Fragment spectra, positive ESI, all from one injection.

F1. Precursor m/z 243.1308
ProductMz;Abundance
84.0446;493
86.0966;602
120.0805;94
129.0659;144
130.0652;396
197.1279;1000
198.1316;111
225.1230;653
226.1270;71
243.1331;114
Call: Likely formula C11H18N2O4 ([M+H]+, ion C11H19N2O4+). Class: Carboxylic acids and derivatives. Retention time: 2.3 min.
Chance of each structure for C11H18N2O4 [M+H]+: 3-(5-butan-2-yl-3,6-dioxopiperazin-2-yl)propanoic acid, CCC(C)C1NC(=O)C(CCC(=O)O)NC1=O 0.07; PyroglutamylIsoleucine, CCC(C)C(NC(=O)C1CCC(=O)N1)C(=O)O 0.06; Pyroglutamylleucine, CC(C)CC(NC(=O)C1CCC(=O)N1)C(=O)O 0.05; something else 0.82
Peaks: 84.0446 = C4H6NO+; 86.0966 = C5H12N+; 120.0805 = C8H10N+; 129.0659 = C5H9N2O2+; 130.0652 = C9H8N+; 197.1279 = C10H17N2O2+; 225.1230 = C11H17N2O3+; 243.1331 = C11H19N2O4+ precursor

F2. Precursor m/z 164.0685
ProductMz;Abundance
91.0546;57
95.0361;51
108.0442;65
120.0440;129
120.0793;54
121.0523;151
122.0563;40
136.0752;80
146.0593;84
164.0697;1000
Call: Likely formula C9H9NO2 ([M+H]+, ion C9H10NO2+). Retention time: 3.0 min.
Chance of each structure for C9H9NO2 [M+H]+: 3,4-dihydro-2H-quinolizine-1,6-dione, O=C1CCCn2c1cccc2=O 0.18; 3-hydroxy-5-methyl-5,6-dihydrocyclopenta[b]pyridin-7-one, CC1CC(=O)c2ncc(O)cc21 0.14; something else 0.68
Peaks: 91.0546 = C7H7+; 95.0361 = C5H5NO+•; 108.0442 = C6H6NO+; 120.0440 = C7H6NO+; 121.0523 = C7H7NO+•; 136.0752 = C8H10NO+; 146.0593 = C9H8NO+; 164.0697 = C9H10NO2+ precursor

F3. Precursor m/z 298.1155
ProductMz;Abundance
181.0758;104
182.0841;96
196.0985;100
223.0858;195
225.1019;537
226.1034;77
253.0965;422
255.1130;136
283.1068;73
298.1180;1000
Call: Likely formula C16H15N3O3 ([M+H]+, ion C16H16N3O3+). Retention time: 3.1 min.
Peaks: 181.0758 = C12H9N2+; 182.0841 = C12H10N2+•; 196.0985 = C13H12N2+•; 223.0858 = C14H11N2O+; 225.1019 = C14H13N2O+; 253.0965 = C15H13N2O2+; 255.1130 = C15H15N2O2+; 298.1180 = C16H16N3O3+ precursor

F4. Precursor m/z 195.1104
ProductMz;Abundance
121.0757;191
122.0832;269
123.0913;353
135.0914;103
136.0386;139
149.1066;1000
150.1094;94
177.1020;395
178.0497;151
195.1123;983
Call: Likely formula C10H14N2O2 ([M+H]+, ion C10H15N2O2+). Retention time: 3.7 min.
Peaks: 121.0757 = C7H9N2+; 122.0832 = C7H10N2+•; 123.0913 = C7H11N2+; 135.0914 = C8H11N2+; 136.0386 = C7H6NO2+; 149.1066 = C9H13N2+; 177.1020 = C10H13N2O+; 195.1123 = C10H15N2O2+ precursor

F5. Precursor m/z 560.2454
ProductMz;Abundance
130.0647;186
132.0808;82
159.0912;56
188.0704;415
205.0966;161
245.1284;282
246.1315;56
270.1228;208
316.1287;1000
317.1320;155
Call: Likely formula C30H33N5O6 ([M+H]+, ion C30H34N5O6+). Class: Carboxylic acids and derivatives. Retention time: 4.5 min.
Peaks: 130.0647 = C9H8N+; 132.0808 = C9H10N+; 159.0912 = C10H11N2+; 188.0704 = C11H10NO2+; 205.0966 = C11H13N2O2+; 245.1284 = C14H17N2O2+; 270.1228 = C15H16N3O2+; 316.1287 = C16H18N3O4+

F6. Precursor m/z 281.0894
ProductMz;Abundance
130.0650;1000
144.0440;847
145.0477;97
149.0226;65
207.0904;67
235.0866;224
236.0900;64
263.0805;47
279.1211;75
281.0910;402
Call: Ion formula C16H13N2O3+; adduct and structure open. Retention time: 4.7 min.
Peaks: 130.0650 = C9H8N+; 144.0440 = C9H6NO+; 149.0226 = C8H5O3+; 207.0904 = C14H11N2+; 235.0866 = C15H11N2O+; 263.0805 = C16H11N2O2+; 281.0910 = C16H13N2O3+ precursor

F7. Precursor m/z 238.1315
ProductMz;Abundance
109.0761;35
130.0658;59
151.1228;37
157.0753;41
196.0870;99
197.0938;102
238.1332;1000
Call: Ion formula C15H16N3+; adduct and structure open. Retention time: 4.7 min.
Peaks: 109.0761 = C6H9N2+; 130.0658 = C9H8N+; 157.0753 = C10H9N2+; 196.0870 = C12H10N3+; 197.0938 = C12H11N3+•; 238.1332 = C15H16N3+ precursor

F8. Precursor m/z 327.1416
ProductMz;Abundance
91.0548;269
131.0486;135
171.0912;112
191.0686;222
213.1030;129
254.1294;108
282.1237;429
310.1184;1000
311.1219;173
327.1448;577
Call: Likely formula C17H18N4O3 ([M+H]+, ion C17H19N4O3+). Retention time: 4.8 min.
Peaks: 91.0548 = C7H7+; 131.0486 = C9H7O+; 171.0912 = C11H11N2+; 191.0686 = C9H9N3O2+•; 213.1030 = C13H13N2O+; 254.1294 = C15H16N3O+; 282.1237 = C16H16N3O2+; 310.1184 = C17H16N3O3+; 327.1448 = C17H19N4O3+ precursor

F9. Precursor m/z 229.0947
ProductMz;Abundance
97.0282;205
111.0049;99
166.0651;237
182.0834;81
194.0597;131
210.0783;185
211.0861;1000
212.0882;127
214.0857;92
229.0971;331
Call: Likely formula C13H12N2O2 ([M+H]+, ion C13H13N2O2+). Class: Benzene and substituted derivatives. Retention time: 4.8 min.
Chance of each structure for C13H12N2O2 [M+H]+: 2-(2-aminoanilino)benzoic acid, Nc1ccccc1Nc1ccccc1C(=O)O 0.40; 2-(4-aminoanilino)benzoic acid, Nc1ccc(Nc2ccccc2C(=O)O)cc1 0.04; something else 0.56
Peaks: 97.0282 = C5H5O2+; 166.0651 = C12H8N+; 194.0597 = C13H8NO+; 210.0783 = C13H10N2O+•; 211.0861 = C13H11N2O+; 229.0971 = C13H13N2O2+ precursor

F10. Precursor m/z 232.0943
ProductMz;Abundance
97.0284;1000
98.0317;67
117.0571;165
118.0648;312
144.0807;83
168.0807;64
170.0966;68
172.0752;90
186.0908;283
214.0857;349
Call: Likely formula C13H13NO3 ([M+H]+, ion C13H14NO3+). Retention time: 5.0 min.
Peaks: 97.0284 = C5H5O2+; 117.0571 = C8H7N+•; 118.0648 = C8H8N+; 144.0807 = C10H10N+; 168.0807 = C12H10N+; 170.0966 = C12H12N+; 172.0752 = C11H10NO+; 186.0908 = C12H12NO+; 214.0857 = C13H12NO2+

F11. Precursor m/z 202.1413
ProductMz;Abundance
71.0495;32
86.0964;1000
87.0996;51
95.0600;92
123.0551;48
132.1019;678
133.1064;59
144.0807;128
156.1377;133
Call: Likely formula C10H19NO3 ([M+H]+, ion C10H20NO3+). Class: Carboxylic acids and derivatives. Retention time: 5.3 min.
Peaks: 86.0964 = C5H12N+; 132.1019 = C6H14NO2+; 156.1377 = C9H18NO+

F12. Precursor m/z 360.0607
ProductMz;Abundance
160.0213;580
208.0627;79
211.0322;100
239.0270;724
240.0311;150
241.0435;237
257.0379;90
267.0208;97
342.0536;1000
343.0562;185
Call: Likely formula C16H13N3O5S ([M+H]+, ion C16H14N3O5S+). Class: Carboxylic acids and derivatives. Retention time: 5.8 min.
Chance of each structure for C16H13N3O5S [M+H]+: Indolokine A8, O=C(O)CNC(=O)C1=NC(C(=O)O)=C(c2c[nH]c3ccccc23)SC1 0.49; something else 0.51
Peaks: 160.0213 = C9H6NS+; 211.0322 = C12H7N2S+; 239.0270 = C13H7N2OS+; 241.0435 = C13H9N2OS+; 257.0379 = C13H9N2O2S+; 342.0536 = C16H12N3O4S+

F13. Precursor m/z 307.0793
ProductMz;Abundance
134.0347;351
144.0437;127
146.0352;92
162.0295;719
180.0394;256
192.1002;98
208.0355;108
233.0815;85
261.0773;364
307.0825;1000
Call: Likely formula C16H10N4O3 ([M+H]+, ion C16H11N4O3+). Retention time: 5.9 min.
Peaks: 134.0347 = C6H4N3O+; 144.0437 = C9H6NO+; 146.0352 = C7H4N3O+; 162.0295 = C7H4N3O2+; 180.0394 = C7H6N3O3+; 233.0815 = C14H9N4+; 261.0773 = C15H9N4O+; 307.0825 = C16H11N4O3+ precursor

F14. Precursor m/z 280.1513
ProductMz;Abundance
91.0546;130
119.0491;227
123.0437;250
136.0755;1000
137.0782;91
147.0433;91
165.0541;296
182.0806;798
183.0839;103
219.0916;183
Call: Ion formula C15H22NO4+; adduct and structure open. Class: Carboxylic acids and derivatives. Retention time: 6.1 min.
Peaks: 91.0546 = C7H7+; 119.0491 = C8H7O+; 123.0437 = C7H7O2+; 136.0755 = C8H10NO+; 147.0433 = C9H7O2+; 165.0541 = C9H9O3+; 182.0806 = C9H12NO3+

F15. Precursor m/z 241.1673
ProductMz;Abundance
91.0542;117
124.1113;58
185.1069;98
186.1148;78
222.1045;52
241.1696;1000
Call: Ion formula C16H21N2+; adduct and structure open. Retention time: 6.1 min.
Peaks: 91.0542 = C7H7+; 124.1113 = C8H14N+; 185.1069 = C12H13N2+; 186.1148 = C12H14N2+•; 241.1696 = C16H21N2+ precursor

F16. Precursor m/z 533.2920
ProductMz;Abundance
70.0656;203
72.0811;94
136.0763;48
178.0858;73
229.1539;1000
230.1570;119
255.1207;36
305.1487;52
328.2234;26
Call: Likely formula C27H40N4O7 ([M+H]+, ion C27H41N4O7+). Class: Carboxylic acids and derivatives. Retention time: 6.2 min.
Peaks: 70.0656 = C4H8N+; 72.0811 = C4H10N+; 136.0763 = C8H10NO+; 178.0858 = C10H12NO2+; 229.1539 = C11H21N2O3+; 305.1487 = C16H21N2O4+

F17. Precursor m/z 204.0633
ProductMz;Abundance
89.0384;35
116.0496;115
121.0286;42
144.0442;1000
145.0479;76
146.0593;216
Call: Likely formula C11H9NO3 ([M+H]+, ion C11H10NO3+). Retention time: 6.3 min.
Chance of each structure for C11H9NO3 [M+H]+: COC(=O)C(=O)c1c[nH]c2ccccc12 0.12; something else 0.88
Peaks: 116.0496 = C8H6N+; 121.0286 = C7H5O2+; 144.0442 = C9H6NO+; 146.0593 = C9H8NO+

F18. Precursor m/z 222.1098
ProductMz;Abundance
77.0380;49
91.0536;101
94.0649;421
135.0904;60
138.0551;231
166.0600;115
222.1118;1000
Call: Likely formula C12H15NO3 ([M+H]+, ion C12H16NO3+). Class: Benzene and substituted derivatives. Retention time: 6.4 min.
Peaks: 77.0380 = C6H5+; 91.0536 = C7H7+; 94.0649 = C6H8N+; 138.0551 = C7H8NO2+; 222.1118 = C12H16NO3+ precursor

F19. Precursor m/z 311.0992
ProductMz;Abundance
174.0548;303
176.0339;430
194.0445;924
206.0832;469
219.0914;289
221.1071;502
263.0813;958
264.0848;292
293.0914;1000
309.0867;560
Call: Likely formula C17H14N2O4 ([M+H]+, ion C17H15N2O4+). Retention time: 6.4 min.
Peaks: 174.0548 = C10H8NO2+; 176.0339 = C9H6NO3+; 194.0445 = C9H8NO4+; 206.0832 = C14H10N2+•; 219.0914 = C15H11N2+; 221.1071 = C15H13N2+; 263.0813 = C16H11N2O2+; 293.0914 = C17H13N2O3+

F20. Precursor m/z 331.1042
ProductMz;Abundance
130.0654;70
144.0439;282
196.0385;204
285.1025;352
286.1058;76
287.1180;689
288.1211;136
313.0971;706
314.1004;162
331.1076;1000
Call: Likely formula C20H14N2O3 ([M+H]+, ion C20H15N2O3+). Retention time: 6.5 min.
Peaks: 130.0654 = C9H8N+; 144.0439 = C9H6NO+; 285.1025 = C19H13N2O+; 287.1180 = C19H15N2O+; 313.0971 = C20H13N2O2+; 331.1076 = C20H15N2O3+ precursor

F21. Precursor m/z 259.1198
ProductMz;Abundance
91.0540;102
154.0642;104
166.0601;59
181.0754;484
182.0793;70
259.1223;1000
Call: Likely formula C18H14N2 ([M+H]+, ion C18H15N2+). Retention time: 6.5 min.
Chance of each structure for C18H14N2 [M+H]+: 1-benzyl-9H-pyrido[3,4-b]indole, c1ccc(Cc2nccc3c2[nH]c2ccccc23)cc1 0.16; Marinoquinoline C, c1ccc(Cc2nc3ccccc3c3cc[nH]c23)cc1 0.07; something else 0.77
Peaks: 91.0540 = C7H7+; 154.0642 = C11H8N+; 181.0754 = C12H9N2+; 259.1223 = C18H15N2+ precursor

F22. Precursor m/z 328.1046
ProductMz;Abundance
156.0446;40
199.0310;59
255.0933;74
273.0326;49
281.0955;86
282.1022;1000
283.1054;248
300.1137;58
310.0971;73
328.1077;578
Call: Likely formula C20H13N3O2 ([M+H]+, ion C20H14N3O2+). Retention time: 6.6 min.
Chance of each structure for C20H13N3O2 [M+H]+: 1-(1H-indol-3-yl)-9H-pyrido[3,4-b]indole-3-carboxylic acid, O=C(O)c1cc2c([nH]c3ccccc32)c(-c2c[nH]c3ccccc23)n1 0.45; Bisindolylmaleimide, O=C1N=C(O)C(c2c[nH]c3ccccc23)=C1c1c[nH]c2ccccc12 0.07; 5,8-diphenylpyrido[3,4-d]pyridazine-7-carboxylic acid, O=C(O)c1nc(-c2ccccc2)c2cnncc2c1-c1ccccc1 0.05; O=C1NC(O)c2c1c1c3ccccc3[nH]c1c1[nH]c3ccccc3c21 0.03; something else 0.40
Peaks: 156.0446 = C10H6NO+; 282.1022 = C19H12N3+; 300.1137 = C19H14N3O+; 310.0971 = C20H12N3O+; 328.1077 = C20H14N3O2+ precursor

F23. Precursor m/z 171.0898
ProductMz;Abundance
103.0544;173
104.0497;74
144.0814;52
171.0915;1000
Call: Likely formula C11H10N2 ([M+H]+, ion C11H11N2+). Retention time: 7.1 min.
Peaks: 103.0544 = C8H7+; 104.0497 = C7H6N+; 144.0814 = C10H10N+; 171.0915 = C11H11N2+ precursor

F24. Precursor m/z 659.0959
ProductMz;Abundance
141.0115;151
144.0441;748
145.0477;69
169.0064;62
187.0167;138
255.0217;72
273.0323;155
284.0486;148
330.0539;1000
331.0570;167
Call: Ion formula C30H23N6O8S2+; adduct and structure open. Class: Carboxylic acids and derivatives. Retention time: 7.1 min.
Peaks: 141.0115 = C5H5N2OS+; 144.0441 = C9H6NO+; 169.0064 = C6H5N2O2S+

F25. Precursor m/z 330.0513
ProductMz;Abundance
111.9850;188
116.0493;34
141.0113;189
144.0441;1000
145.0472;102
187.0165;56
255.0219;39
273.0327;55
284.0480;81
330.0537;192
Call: Ion formula C15H12N3O4S+; adduct and structure open. Class: Carboxylic acids and derivatives. Retention time: 7.3 min.
Peaks: 111.9850 = C4H2NOS+; 141.0113 = C5H5N2OS+; 144.0441 = C9H6NO+; 187.0165 = C6H7N2O3S+; 273.0327 = C13H9N2O3S+; 284.0480 = C14H10N3O2S+; 330.0537 = C15H12N3O4S+ precursor

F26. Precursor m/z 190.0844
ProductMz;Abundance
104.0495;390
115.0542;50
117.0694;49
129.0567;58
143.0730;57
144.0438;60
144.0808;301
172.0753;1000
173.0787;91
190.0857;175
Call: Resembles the [M+H]+ spectrum of 2-hydroxy-1-phenyl-5,6,7,8-tetrahydropyrrolizin-3-one (O=C1C(=O)N2CCCC2C1c1ccccc1, m/z 216.1019); the precursor differs by -C2H2. (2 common, 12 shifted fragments) Formula C11H11NO2, [M+H]+. Most simply C2H2 fewer, position undetermined. Treat the relationship as a lead only. Retention time: 7.4 min.
Peaks: 104.0495 = C7H6N+; 115.0542 = C9H7+; 144.0438 = C9H6NO+; 144.0808 = C10H10N+; 172.0753 = C11H10NO+; 190.0857 = C11H12NO2+ precursor

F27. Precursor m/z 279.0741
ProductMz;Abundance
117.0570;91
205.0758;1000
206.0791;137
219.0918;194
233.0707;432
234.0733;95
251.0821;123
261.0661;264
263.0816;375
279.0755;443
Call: Likely formula C16H10N2O3 ([M+H]+, ion C16H11N2O3+). Retention time: 7.5 min.
Chance of each structure for C16H10N2O3 [M+H]+: 1-(furan-3-yl)-9H-pyrido[3,4-b]indole-3-carboxylic acid, O=C(O)c1cc2c([nH]c3ccccc32)c(-c2ccoc2)n1 0.34; Dehydroxymethylflazine, O=C(O)c1cc2c([nH]c3ccccc32)c(-c2ccco2)n1 0.08; 11-oxo-5,10-dihydroindolo[3,2-b]quinoline-9-carboxylic acid, O=C(O)c1cccc2c1[nH]c1c(=O)c3ccccc3[nH]c12 0.05; O=C(O)c1ccnc2cc(-c3cc4ccccc4o3)[nH]c12 0.04; something else 0.49
Peaks: 205.0758 = C14H9N2+; 233.0707 = C15H9N2O+; 251.0821 = C15H11N2O2+; 261.0661 = C16H9N2O2+; 279.0755 = C16H11N2O3+ precursor

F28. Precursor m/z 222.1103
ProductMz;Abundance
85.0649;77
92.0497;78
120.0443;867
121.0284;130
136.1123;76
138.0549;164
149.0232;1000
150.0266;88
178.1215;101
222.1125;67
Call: Likely formula C12H15NO3 ([M+H]+, ion C12H16NO3+). Class: Benzene and substituted derivatives. Retention time: 7.7 min.
Peaks: 85.0649 = C5H9O+; 92.0497 = C6H6N+; 120.0443 = C7H6NO+; 121.0284 = C7H5O2+; 136.1123 = C9H14N+; 138.0549 = C7H8NO2+; 149.0232 = C8H5O3+; 178.1215 = C11H16NO+; 222.1125 = C12H16NO3+ precursor

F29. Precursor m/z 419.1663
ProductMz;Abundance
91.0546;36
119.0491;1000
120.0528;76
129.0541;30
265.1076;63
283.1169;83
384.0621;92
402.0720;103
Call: Likely formula C22H26O8 ([M+H]+, ion C22H27O8+). Class: Benzene and substituted derivatives. Retention time: 7.8 min.
Peaks: 119.0491 = C8H7O+; 265.1076 = C14H17O5+; 283.1169 = C14H19O6+

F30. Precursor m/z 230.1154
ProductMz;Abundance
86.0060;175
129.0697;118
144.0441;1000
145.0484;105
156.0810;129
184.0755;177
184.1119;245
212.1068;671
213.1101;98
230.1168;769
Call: Likely formula C14H15NO2 ([M+H]+, ion C14H16NO2+). Retention time: 7.9 min.
Peaks: 129.0697 = C10H9+; 144.0441 = C9H6NO+; 156.0810 = C11H10N+; 184.0755 = C12H10NO+; 184.1119 = C13H14N+; 212.1068 = C14H14NO+; 230.1168 = C14H16NO2+ precursor

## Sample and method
Species: Burkholderia
Mass spectrometer: impact
Sample: medium: LB; time: 48 h; extract: ethyl acetate
Dataset: Burkholderia trimethoprim LB
Tags: Burkholderia, Trimethoprim
